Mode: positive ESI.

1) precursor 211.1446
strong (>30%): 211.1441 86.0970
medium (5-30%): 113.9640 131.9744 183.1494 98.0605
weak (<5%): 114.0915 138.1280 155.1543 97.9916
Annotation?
C11H19N2O2+; most likely C11H18N2O2 as [M+H]+. No structure assigned. Class: Carboxylic acids and derivatives. RT 9 s.
Annotated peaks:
86.0970 C5H12N+
98.0605 C5H8NO+
114.0915 C6H12NO+ (loss of C5H7NO)
138.1280 C9H16N+ (loss of C2H3NO2)
155.1543 C9H19N2+ (loss of C2O2)
183.1494 C10H19N2O+ (loss of CO)
211.1441 C11H19N2O2+ (precursor)

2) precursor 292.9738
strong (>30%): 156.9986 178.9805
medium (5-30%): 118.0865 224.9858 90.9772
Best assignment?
Unassigned. RT 46 s.

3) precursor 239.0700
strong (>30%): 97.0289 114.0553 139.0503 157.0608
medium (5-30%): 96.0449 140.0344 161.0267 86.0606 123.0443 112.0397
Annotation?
The ion is C7H15N2O5S+. RT 51 s.
Annotated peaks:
86.0606 C4H8NO+
96.0449 C5H6NO+
97.0289 C5H5O2+
112.0397 C5H6NO2+
114.0553 C5H8NO2+
123.0443 C7H7O2+
139.0503 C6H7N2O2+
140.0344 C6H6NO3+ (loss of CH9NO2S)
157.0608 C6H9N2O3+ (loss of CH6O2S)
161.0267 C6H9O3S+ (loss of CH6N2O2)

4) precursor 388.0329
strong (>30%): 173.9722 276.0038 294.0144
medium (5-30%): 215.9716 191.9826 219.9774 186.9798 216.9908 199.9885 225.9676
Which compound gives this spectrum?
No annotation. RT 51 s.

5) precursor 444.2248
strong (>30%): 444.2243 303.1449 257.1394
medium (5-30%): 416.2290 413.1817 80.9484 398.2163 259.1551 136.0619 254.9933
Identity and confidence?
C22H30N5O5+; most likely C22H29N5O5 as [M+H]+. No structure assigned. RT 53 s.
Candidates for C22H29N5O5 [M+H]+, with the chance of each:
Myxarylin, CNC1Cc2ccc(O)c(c2)-n2cncc2CC(C(=O)O)NC(=O)C(CC(C)C)NC1=O: 48%
CNC1Cc2ccc(O)c(c2)-n2cnc(c2)CC(C(=O)O)NC(=O)C(CC(C)C)NC1=O: 15%
not listed: 37%
Annotated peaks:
136.0619 C5H6N5+
303.1449 C15H19N4O3+
413.1817 C21H25N4O5+ (loss of CH5N)
416.2290 C21H30N5O4+ (loss of CO)
444.2243 C22H30N5O5+ (precursor)

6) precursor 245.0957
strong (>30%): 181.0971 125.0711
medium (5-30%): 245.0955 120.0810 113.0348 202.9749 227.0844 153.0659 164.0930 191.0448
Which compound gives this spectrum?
C10H17N2O3S+; most likely C10H16N2O3S as [M+H]+. No structure assigned. Class: Carboxylic acids and derivatives. RT 58 s.
Candidates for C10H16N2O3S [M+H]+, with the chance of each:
Cyclo(L-Pro-OMet), C[S+]([O-])CCC1NC(=O)C2CCCN2C1=O: 24%
not listed: 76%
Annotated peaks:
113.0348 C4H5N2O2+
120.0810 C8H10N+
125.0711 C6H9N2O+
153.0659 C7H9N2O2+ (loss of C3H8OS)
181.0971 C9H13N2O2+ (loss of CH4OS)
227.0844 C10H15N2O2S+ (loss of H2O)
245.0955 C10H17N2O3S+ (precursor)

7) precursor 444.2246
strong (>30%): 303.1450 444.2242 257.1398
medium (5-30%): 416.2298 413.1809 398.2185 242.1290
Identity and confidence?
C22H30N5O5+; most likely C22H29N5O5 as [M+H]+. No structure assigned. RT 59 s.
Candidates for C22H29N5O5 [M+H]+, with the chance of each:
Myxarylin, CNC1Cc2ccc(O)c(c2)-n2cncc2CC(C(=O)O)NC(=O)C(CC(C)C)NC1=O: 48%
CNC1Cc2ccc(O)c(c2)-n2cnc(c2)CC(C(=O)O)NC(=O)C(CC(C)C)NC1=O: 15%
not listed: 37%
Annotated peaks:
242.1290 C14H16N3O+
303.1450 C15H19N4O3+
398.2185 C21H28N5O3+ (loss of CH2O2)
413.1809 C21H25N4O5+ (loss of CH5N)
416.2298 C21H30N5O4+ (loss of CO)
444.2242 C22H30N5O5+ (precursor)

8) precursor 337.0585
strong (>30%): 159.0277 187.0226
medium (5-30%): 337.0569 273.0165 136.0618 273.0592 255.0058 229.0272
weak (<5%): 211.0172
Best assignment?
Unassigned. RT 60 s.

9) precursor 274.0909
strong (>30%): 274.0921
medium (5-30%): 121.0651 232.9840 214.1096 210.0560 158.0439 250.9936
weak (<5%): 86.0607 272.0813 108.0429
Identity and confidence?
No annotation. RT 61 s.

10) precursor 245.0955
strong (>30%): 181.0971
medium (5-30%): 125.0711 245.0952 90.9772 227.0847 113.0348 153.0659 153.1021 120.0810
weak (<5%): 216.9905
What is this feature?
C10H17N2O3S+; most likely C10H16N2O3S as [M+H]+. No structure assigned. RT 63 s.
Candidates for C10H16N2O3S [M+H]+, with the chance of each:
Cyclo(L-Pro-OMet), C[S+]([O-])CCC1NC(=O)C2CCCN2C1=O: 24%
not listed: 76%
Annotated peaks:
113.0348 C4H5N2O2+
120.0810 C8H10N+
125.0711 C6H9N2O+
153.0659 C7H9N2O2+ (loss of C3H8OS)
153.1021 C8H13N2O+ (loss of C2H4O2S)
181.0971 C9H13N2O2+ (loss of CH4OS)
227.0847 C10H15N2O2S+ (loss of H2O)
245.0952 C10H17N2O3S+ (precursor)

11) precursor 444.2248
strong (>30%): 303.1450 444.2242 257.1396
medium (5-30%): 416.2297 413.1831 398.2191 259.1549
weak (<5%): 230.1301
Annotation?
C22H30N5O5+; most likely C22H29N5O5 as [M+H]+. No structure assigned. RT 64 s.
Candidates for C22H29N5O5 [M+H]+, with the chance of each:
Myxarylin, CNC1Cc2ccc(O)c(c2)-n2cncc2CC(C(=O)O)NC(=O)C(CC(C)C)NC1=O: 48%
CNC1Cc2ccc(O)c(c2)-n2cnc(c2)CC(C(=O)O)NC(=O)C(CC(C)C)NC1=O: 15%
not listed: 37%
Annotated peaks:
230.1301 C13H16N3O+
303.1450 C15H19N4O3+
398.2191 C21H28N5O3+ (loss of CH2O2)
413.1831 C21H25N4O5+ (loss of CH5N)
416.2297 C21H30N5O4+ (loss of CO)
444.2242 C22H30N5O5+ (precursor)

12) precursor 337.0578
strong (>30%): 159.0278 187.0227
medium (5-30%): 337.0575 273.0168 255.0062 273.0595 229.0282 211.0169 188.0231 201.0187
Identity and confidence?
No annotation. RT 65 s.

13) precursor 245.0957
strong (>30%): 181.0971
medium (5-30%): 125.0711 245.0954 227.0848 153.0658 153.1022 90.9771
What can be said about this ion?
The ion is C10H17N2O3S+. Class: Carboxylic acids and derivatives. RT 68 s.
Annotated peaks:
125.0711 C6H9N2O+
153.0658 C7H9N2O2+ (loss of C3H8OS)
153.1022 C8H13N2O+ (loss of C2H4O2S)
181.0971 C9H13N2O2+ (loss of CH4OS)
227.0848 C10H15N2O2S+ (loss of H2O)
245.0954 C10H17N2O3S+ (precursor)

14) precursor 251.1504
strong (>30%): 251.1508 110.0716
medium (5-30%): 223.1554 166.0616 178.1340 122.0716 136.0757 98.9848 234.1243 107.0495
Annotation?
Tentative composition C12H19N4O2+. RT 69 s.
Candidates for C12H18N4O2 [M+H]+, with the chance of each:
CC(=CCCO)N(C=O)Cc1cnc(C)nc1N: 20%
Cyclo(histidyl-leucyl), CC(C)CC1NC(=O)C(Cc2cnc[nH]2)NC1=O: 12%
not listed: 68%
Annotated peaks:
107.0495 C7H7O+
110.0716 C5H8N3+
122.0716 C6H8N3+
136.0757 C8H10NO+
166.0616 C7H8N3O2+ (loss of C5H11N)
178.1340 C10H16N3+ (loss of C2H3NO2)
223.1554 C11H19N4O+ (loss of CO)
234.1243 C12H16N3O2+ (loss of NH3)
251.1508 C12H19N4O2+ (precursor)

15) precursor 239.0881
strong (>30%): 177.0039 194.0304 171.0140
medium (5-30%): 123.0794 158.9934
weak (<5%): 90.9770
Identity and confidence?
Unknown. RT 70 s.

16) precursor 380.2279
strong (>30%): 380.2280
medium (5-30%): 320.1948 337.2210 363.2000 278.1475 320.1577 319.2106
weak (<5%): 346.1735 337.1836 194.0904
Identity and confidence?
C16H31N5NaO4+; most likely C16H31N5O4 as [M+Na]+. No structure assigned. RT 70 s.
Annotated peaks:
194.0904 C7H13N3NaO2+
278.1475 C12H21N3NaO3+
319.2106 C15H28N4NaO2+ (loss of CH3NO2)
320.1577 C14H23N3NaO4+ (loss of C2H8N2)
320.1948 C15H27N3NaO3+ (loss of CH4N2O)
337.1836 C14H26N4NaO4+ (loss of C2H5N)
337.2210 C15H30N4NaO3+ (loss of HNCO)
363.2000 C16H28N4NaO4+ (loss of NH3)
380.2280 C16H31N5NaO4+ (precursor)

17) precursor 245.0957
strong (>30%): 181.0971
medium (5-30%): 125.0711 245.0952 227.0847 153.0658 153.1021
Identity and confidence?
The ion is C10H17N2O3S+. Class: Carboxylic acids and derivatives. RT 74 s.
Annotated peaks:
125.0711 C6H9N2O+
153.0658 C7H9N2O2+ (loss of C3H8OS)
153.1021 C8H13N2O+ (loss of C2H4O2S)
181.0971 C9H13N2O2+ (loss of CH4OS)
227.0847 C10H15N2O2S+ (loss of H2O)
245.0952 C10H17N2O3S+ (precursor)

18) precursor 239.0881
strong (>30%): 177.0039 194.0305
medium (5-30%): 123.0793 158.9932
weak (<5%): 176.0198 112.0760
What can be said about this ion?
No annotation. RT 75 s.

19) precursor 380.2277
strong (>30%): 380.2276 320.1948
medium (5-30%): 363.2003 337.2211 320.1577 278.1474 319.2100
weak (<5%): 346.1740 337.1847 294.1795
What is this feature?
C16H31N5NaO4+; most likely C16H31N5O4 as [M+Na]+. No structure assigned. RT 76 s.
Annotated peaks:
278.1474 C12H21N3NaO3+
294.1795 C13H25N3NaO3+ (loss of C3H6N2O)
319.2100 C15H28N4NaO2+ (loss of CH3NO2)
320.1577 C14H23N3NaO4+ (loss of C2H8N2)
320.1948 C15H27N3NaO3+ (loss of CH4N2O)
337.1847 C14H26N4NaO4+ (loss of C2H5N)
337.2211 C15H30N4NaO3+ (loss of HNCO)
363.2003 C16H28N4NaO4+ (loss of NH3)
380.2276 C16H31N5NaO4+ (precursor)

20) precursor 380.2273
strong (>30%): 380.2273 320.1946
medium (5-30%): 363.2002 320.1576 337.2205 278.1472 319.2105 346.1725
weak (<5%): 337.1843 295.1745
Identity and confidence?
C16H31N5NaO4+; most likely C16H31N5O4 as [M+Na]+. No structure assigned. RT 81 s.
Annotated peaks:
278.1472 C12H21N3NaO3+
295.1745 C12H24N4NaO3+ (loss of C4H7NO)
319.2105 C15H28N4NaO2+ (loss of CH3NO2)
320.1576 C14H23N3NaO4+ (loss of C2H8N2)
320.1946 C15H27N3NaO3+ (loss of CH4N2O)
337.1843 C14H26N4NaO4+ (loss of C2H5N)
337.2205 C15H30N4NaO3+ (loss of HNCO)
363.2002 C16H28N4NaO4+ (loss of NH3)
380.2273 C16H31N5NaO4+ (precursor)

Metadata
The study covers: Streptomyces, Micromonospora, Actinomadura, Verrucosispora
Mass spectrometer: Q Exactive
Run details: time: 7 days; method: Q Exactive, C18, positive mode; medium: medium A1; strain: PTE-034; material: bacterial culture crude extract; extract: ethyl acetate
Dataset: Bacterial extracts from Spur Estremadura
